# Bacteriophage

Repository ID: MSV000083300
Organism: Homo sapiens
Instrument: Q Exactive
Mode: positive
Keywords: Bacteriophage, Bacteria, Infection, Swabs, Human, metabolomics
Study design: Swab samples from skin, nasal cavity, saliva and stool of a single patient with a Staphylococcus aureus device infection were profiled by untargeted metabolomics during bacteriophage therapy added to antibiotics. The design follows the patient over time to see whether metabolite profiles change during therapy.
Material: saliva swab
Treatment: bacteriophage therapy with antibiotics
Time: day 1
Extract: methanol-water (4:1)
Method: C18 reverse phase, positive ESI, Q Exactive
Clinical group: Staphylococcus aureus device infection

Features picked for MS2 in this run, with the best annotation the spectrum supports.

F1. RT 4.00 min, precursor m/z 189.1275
strong (>30%): 189.1275 [C13H17O+ (precursor)]
medium (5-30%): 121.0649 [C8H9O+] 133.0649 [C9H9O+] 147.0805 [C10H11O+]
weak (<5%): 81.0701 [C6H9+] 97.1014 105.0699 [C8H9+] 107.0492 119.0856 [C9H11+] 125.0963 131.0854 [C10H11+] 133.1011 [C10H13+] 145.0649 [C10H9O+] 145.1015 [C11H13+] 147.1170 [C11H15+] 161.1325 [C12H17+] 171.1169 [C13H15+] 187.1116
What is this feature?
Level 3: related to the [M+H-H2O]+ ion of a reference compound, Cc1ccc2c(c1)C1(C(C)C)CCC2(C)OO1, with -C2H2 (-26.0157 Da). That gives C13H17O+. Treat the relationship as a lead only.

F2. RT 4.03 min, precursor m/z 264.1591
strong (>30%): 134.0963 [C9H12N+] 264.1601 [C15H22NO3+ (precursor)]
medium (5-30%): 99.0443 [C5H7O2+] 108.0808 [C7H10N+] 124.0754 [C7H10NO+] 146.0959 [C10H12N+] 165.0915 [C10H13O2+] 183.1020 [C10H15O3+] 186.1281 [C13H16N+] 225.0433 228.1390 [C15H18NO+] 241.0750 246.1496 [C15H20NO2+] 246.1919
weak (<5%): 83.0497 [C5H7O+] 93.0702 [C7H9+] 101.0596 [C5H9O2+] 123.0813 [C8H11O+]
Annotation?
Composition C15H22NO3+; not identified further.

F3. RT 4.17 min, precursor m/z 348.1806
strong (>30%): 105.0336 [C7H5O+] 348.1815 [C19H26NO5+ (precursor)]
medium (5-30%): 208.1337 [C12H18NO2+] 226.1439 [C12H20NO3+] 330.1696 [C19H24NO4+]
weak (<5%): 80.0496 94.0652 95.0490 232.0972
Which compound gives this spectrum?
Composition C19H26NO5+; not identified further. Class: Benzene and substituted derivatives.

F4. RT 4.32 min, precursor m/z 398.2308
strong (>30%): 257.2114 [C15H29O3+]
medium (5-30%): 57.0704 [C4H9+] 62.0606 [C2H8NO+] 71.0858 [C5H11+] 85.1013 [C6H13+] 95.0855 [C7H11+] 109.1013 [C8H13+] 155.0106 [C3H8O5P+] 226.2179
weak (<5%): 57.0340 81.0700 83.0857 97.0653 105.0336 107.0857 183.1753 [C12H23O+] 337.1786 [C15H30O6P+] 380.2166
What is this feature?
Level 3: LPE 12:0 | C17H36NO7P | [M+H]+.

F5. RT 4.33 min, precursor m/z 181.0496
strong (>30%): 137.0234 [C7H5O3+] 181.0497 [C9H9O4+ (precursor)]
medium (5-30%): 93.0701 [C7H9+] 107.0856 121.1013 135.0806
weak (<5%): 69.0702 79.0545 [C6H7+] 81.0700 [C6H9+] 95.0493 [C6H7O+] 97.0650 [C6H9O+] 99.0443 [C5H7O2+] 121.0649 135.1168 163.0752 163.1116 163.1485 166.0780
Identity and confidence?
Composition C9H9O4+; not identified further.

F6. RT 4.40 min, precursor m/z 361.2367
strong (>30%): 361.2360 [C22H33O4+ (precursor)]
medium (5-30%): 69.0703 [C5H9+] 81.0703 [C6H9+] 93.0703 [C7H9+] 95.0858 [C7H11+] 105.0338 [C7H5O+] 105.0702 [C8H9+] 107.0856 [C8H11+] 109.1014 [C8H13+] 125.0961 [C8H13O+] 147.1175 [C11H15+] 149.0964 [C10H13O+] 343.2273 [C22H31O3+]
weak (<5%): 119.0854 [C9H11+] 121.1014 [C9H13+] 133.1010 [C10H13+] 173.1328 [C13H17+] 239.1255
Which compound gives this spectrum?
Composition C22H33O4+; not identified further.

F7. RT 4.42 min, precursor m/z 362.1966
strong (>30%): 105.0337 [C7H5O+]
medium (5-30%): 222.1494 [C13H20NO2+] 240.1599 [C13H22NO3+] 344.1859 [C20H26NO4+] 362.1975 [C20H28NO5+ (precursor)]
weak (<5%): 95.0492 149.0601
What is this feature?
Tentative composition C20H28NO5+.

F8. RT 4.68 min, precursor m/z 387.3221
strong (>30%): 115.0867 [C5H11N2O+]
medium (5-30%): 70.0655 [C4H8N+] 116.0707 [C5H10NO2+] 154.9323 172.9429 190.9535 323.1202 341.1309 351.3011 [C21H39N2O2+] 369.3117 [C21H41N2O3+]
weak (<5%): 83.0857 97.1013 125.0961 133.0972 141.0660 333.2904 359.1420 387.3221 [C21H43N2O4+ (precursor)]
Annotation?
Composition C21H43N2O4+; not identified further. Class: Carboxylic acids and derivatives.

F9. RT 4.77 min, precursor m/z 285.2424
strong (>30%): 57.0704 [C4H9+] 71.0860 [C5H11+] 285.2431 [C17H33O3+ (precursor)]
medium (5-30%): 57.0340 [C3H5O+] 67.0547 [C5H7+] 69.0704 [C5H9+] 81.0702 [C6H9+] 83.0859 [C6H11+] 85.1014 [C6H13+] 95.0857 [C7H11+] 97.1013 [C7H13+] 109.1013 [C8H13+] 123.1169 [C9H15+] 211.2057 [C14H27O+]
weak (<5%): 55.0549 [C4H7+] 111.1168 [C8H15+] 133.1013 [C10H13+] 229.2174 [C14H29O2+]
Annotation?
Composition C17H33O3+; not identified further. Class: Glycerolipids.

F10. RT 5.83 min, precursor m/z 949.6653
strong (>30%): 57.0705 [C4H9+] 71.0859 [C5H11+] 89.0599 [C4H9O2+] 133.0861 [C6H13O3+]
medium (5-30%): 73.0651 [C4H9O+] 85.1015 [C6H13+] 87.0442 [C4H7O2+] 117.0912 [C6H13O2+] 177.1125 [C8H17O4+]
weak (<5%): 69.0703 73.0287 97.1014 99.1171 107.0705 113.1325 131.0699 175.0964 [C8H15O4+] 388.0982
Identity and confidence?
Composition C47H97O18+; not identified further.

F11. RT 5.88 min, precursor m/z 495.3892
strong (>30%): 57.0705 [C4H9+] 71.0859 [C5H11+] 89.0599 [C4H9O2+] 133.0860 [C6H13O3+]
medium (5-30%): 69.0703 [C5H9+] 73.0653 [C4H9O+] 85.1014 [C6H13+] 87.0443 [C4H7O2+] 97.1015 [C7H13+] 177.1124 [C8H17O4+]
weak (<5%): 83.0857 [C6H11+] 95.0858 99.1170 [C7H15+] 103.0391 109.1015 111.1168 [C8H15+] 117.0912 188.1031
Which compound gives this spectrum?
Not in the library, but it fragments like Laureth-5 (CCCCCCCCCCCCOCCOCCOCCOCCOCCO) offset by +88.0524 = +C4H8O2. Formula C26H54O8, [M+H]+. The link is tentative.

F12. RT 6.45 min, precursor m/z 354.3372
strong (>30%): 57.0705 [C4H9+] 69.0703 [C5H9+] 71.0859 [C5H11+] 81.0701 [C6H9+] 83.0858 [C6H11+] 95.0856 [C7H11+] 97.1013 [C7H13+] 109.1013 [C8H13+] 111.1169 [C8H15+] 319.3002 [C22H39O+] 354.3374 [C22H44NO2+ (precursor)]
medium (5-30%): 55.0548 [C4H7+] 67.0546 [C5H7+] 85.1014 [C6H13+] 121.1014 [C9H13+] 125.1327 [C9H17+] 149.1325 [C11H17+] 155.1433
Identity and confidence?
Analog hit: FA 22:1 amide | [M+H]+ | delta +15.9949 | +O. Likely C22H43NO2, observed as [M+H]+. Likely change: an extra oxygen (hydroxylated or oxidized form). The formula is firmer than the structure.

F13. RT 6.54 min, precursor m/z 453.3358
strong (>30%): 340.2765 [C24H36O+•] 453.3359 [C28H46NaO3+ (precursor)]
medium (5-30%): 57.0704 [C4H9+] 59.0496 [C3H7O+] 69.0703 [C5H9+] 71.0858 [C5H11+] 81.0702 [C6H9+] 89.0598 95.0859 [C7H11+] 97.1013 [C7H13+] 107.0855 [C8H11+] 109.1011 [C8H13+] 187.1119 [C13H15O+] 325.2528 [C23H33O+] 369.3148 [C26H41O+] 411.3261 [C28H43O2+] 417.3366 [C27H45O3+] 435.3254 [C28H44NaO2+]
What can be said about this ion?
Composition C28H46NaO3+; not identified further. Another ion of the same compound would help confirm this.

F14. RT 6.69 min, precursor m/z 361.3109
strong (>30%): 57.0705 [C4H9+] 69.0703 [C5H9+] 71.0859 [C5H11+] 81.0701 [C6H9+] 83.0858 [C6H11+] 85.1014 [C6H13+] 93.0700 [C7H9+] 95.0856 [C7H11+] 97.1013 [C7H13+] 107.0856 [C8H11+] 109.1013 [C8H13+] 119.0857 [C9H11+] 121.1013 [C9H13+] 133.1013 [C10H13+] 135.1170 [C10H15+] 147.1169 [C11H15+] 161.1327 [C12H17+] 361.3101 [C24H41O2+ (precursor)]
Annotation?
Tentative composition C24H41O2+.

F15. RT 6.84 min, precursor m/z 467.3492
strong (>30%): 467.3497 [C31H47O3+ (precursor)]
medium (5-30%): 81.0700 [C6H9+] 83.0855 [C6H11+] 95.0857 [C7H11+] 109.1008 [C8H13+] 175.1479 [C13H19+] 187.1478 [C14H19+] 201.1644 [C15H21+] 313.2731 [C19H37O3+]
weak (<5%): 57.0704 [C4H9+] 71.0859 [C5H11+] 121.1008 [C9H13+] 151.1111 [C10H15O+] 173.1322 [C13H17+] 184.0727 189.1629 [C14H21+] 269.2259 [C20H29+] 407.3326 [C29H43O+]
Identity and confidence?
Composition C31H47O3+; not identified further. Class: Prenol lipids.

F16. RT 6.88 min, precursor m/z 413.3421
strong (>30%): 57.0704 [C4H9+] 71.0859 [C5H11+] 81.0701 [C6H9+] 83.0858 [C6H11+] 95.0856 [C7H11+] 107.0856 [C8H11+] 109.1013 [C8H13+] 121.1015 [C9H13+] 133.1013 [C10H13+] 135.1167 [C10H15+] 145.1009 [C11H13+] 147.1170 [C11H15+] 159.1169 [C12H15+] 161.1322 [C12H17+] 367.3362 [C27H43+] 395.3255 413.3436 [C28H45O2+ (precursor)]
medium (5-30%): 123.1168 [C9H15+]
Best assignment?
Tentative composition C28H45O2+. Class: Steroids and steroid derivatives.

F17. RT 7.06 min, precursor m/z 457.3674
strong (>30%): 439.3576 [C30H47O2+]
medium (5-30%): 81.0701 [C6H9+] 95.0856 [C7H11+] 107.0856 [C8H11+] 109.1012 [C8H13+] 121.1013 [C9H13+] 123.1169 [C9H15+] 133.1013 [C10H13+] 135.1169 [C10H15+] 137.1326 [C10H17+] 165.0910 175.1482 [C13H19+] 221.1539 243.2109 [C18H27+] 301.2166 [C20H29O2+] 411.3633 [C29H47O+] 421.3466 457.3698 [C30H49O3+ (precursor)]
Annotation?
Level 3: related to the [M+H-H2O]+ ion of Maslinic acid, CC1(C)CCC2(C(=O)O)CCC3(C)C(=CCC4C5(C)CC(O)C(O)C(C)(C)C5CCC43C)C2C1, with +H2 (+2.0157 Da). That gives C30H49O3+. The formula is firmer than the structure.

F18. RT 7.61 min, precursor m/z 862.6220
strong (>30%): 264.2689 [C18H34N+]
medium (5-30%): 57.0340 [C3H5O+] 59.0497 [C3H7O+] 81.0313 148.9867 252.2685 [C17H34N+] 282.2800 [C18H36NO+] 311.2560 520.5078 [C34H66NO2+]
weak (<5%): 53.9558
Annotation?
Ion C46H88NO13+, likely [M+H]+ of C46H87NO13; structure open. Class: Sphingolipids.

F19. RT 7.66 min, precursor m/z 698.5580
strong (>30%): 264.2687 [C18H34N+]
medium (5-30%): 252.2694 [C17H34N+] 282.2795 [C18H36NO+] 518.4929 [C34H64NO2+]
weak (<5%): 81.0702 95.0855 [C7H11+] 109.1017 118.9266 121.1013 140.8840 215.9646 272.2581 698.5643 [C40H76NO8+ (precursor)]
What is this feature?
Fragments are those of a hexosylceramide. Mass fits HexCer 18:1;O2/16:1, C40H75NO8, as [M+H]+.

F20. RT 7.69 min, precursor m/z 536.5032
strong (>30%): 60.0449 [C2H6NO+] 264.2689 [C18H34N+] 280.2635 [C18H34NO+]
medium (5-30%): 57.0704 [C4H9+] 67.0547 [C5H7+] 81.0702 [C6H9+] 91.9005 204.8494 232.9448 252.2691 [C17H34N+] 256.2635 [C16H34NO+] 262.2531 [C18H32N+] 263.2397 282.2795 [C18H36NO+] 298.2746 [C18H36NO2+] 518.4948 [C34H64NO2+]
Which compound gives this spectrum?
Head-group and chain ions give ceramide: Cer 18:1;O2/16:1, C34H65NO3, [M+H]+.

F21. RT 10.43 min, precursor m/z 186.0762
strong (>30%): 85.0286 [C4H5O2+] 114.0550 [C5H8NO2+] 126.0548 [C6H8NO2+] 186.0766 [C8H12NO4+ (precursor)]
medium (5-30%): 56.9653 84.0445 [C4H6NO+] 84.9599 135.0083 136.0203 165.1412
Which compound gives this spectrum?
Composition C8H12NO4+; not identified further.
